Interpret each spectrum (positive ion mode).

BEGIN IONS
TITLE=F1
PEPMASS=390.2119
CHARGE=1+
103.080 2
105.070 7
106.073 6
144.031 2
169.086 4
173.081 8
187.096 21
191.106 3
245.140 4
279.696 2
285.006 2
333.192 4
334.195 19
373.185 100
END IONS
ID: C18H32NO8+; most likely C18H28O8 as [M+NH4]+. No structure assigned. Elutes at 6.7 min.
Chance of each structure for C18H28O8 [M+NH4]+: O=C1CCCCC(=O)OCCCOC(=O)CCCCC(=O)OCCCO1 (in silico) 0.10; CC1OC(=O)CCCC(=O)OC(C)C(C)OC(=O)CCCC(=O)OC1C 0.05; CC1CCOC(=O)CCCC(=O)OC(C)CCOC(=O)CCCC(=O)O1 0.04; none of these 0.81
Peak assignments: 105.070 C8H9+; 169.086 C9H13O3+; 173.081 C8H13O4+; 187.096 C9H15O4+; 333.192 C16H29O7+; 373.185 C18H29O8+

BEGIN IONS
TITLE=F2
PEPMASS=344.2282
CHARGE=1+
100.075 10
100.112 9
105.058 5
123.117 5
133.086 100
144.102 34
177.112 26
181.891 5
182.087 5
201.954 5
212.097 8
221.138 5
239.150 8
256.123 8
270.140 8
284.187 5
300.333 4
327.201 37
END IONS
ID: The ion is C14H34NO8+. Class: Organooxygen compounds. Elutes at 3.9 min.
Peak assignments: 123.117 C9H15+; 133.086 C6H13O3+; 177.112 C8H17O4+; 327.201 C14H31O8+

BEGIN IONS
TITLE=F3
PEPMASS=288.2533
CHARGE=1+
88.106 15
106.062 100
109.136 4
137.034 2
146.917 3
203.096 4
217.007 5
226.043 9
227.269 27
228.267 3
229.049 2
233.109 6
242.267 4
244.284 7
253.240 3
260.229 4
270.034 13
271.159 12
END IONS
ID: The ion is C16H34NO3+. Elutes at 0.6 min.

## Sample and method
Sample origin: Homo sapiens
Acquired on: LTQ Orbitrap Velos
Study design: Primary human lung fibroblasts were infected with recombinant MERS coronavirus (icMERS-CoV) or mock-infected, and cells were collected over a 0 to 48 h time course for lipidomics. The design compares infected with time-matched mock cells, with five replicates per condition.
Method: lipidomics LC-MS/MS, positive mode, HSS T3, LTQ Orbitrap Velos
Material: primary lung fibroblasts
Time: 36 h
Treatment: mock infection (no virus)
Data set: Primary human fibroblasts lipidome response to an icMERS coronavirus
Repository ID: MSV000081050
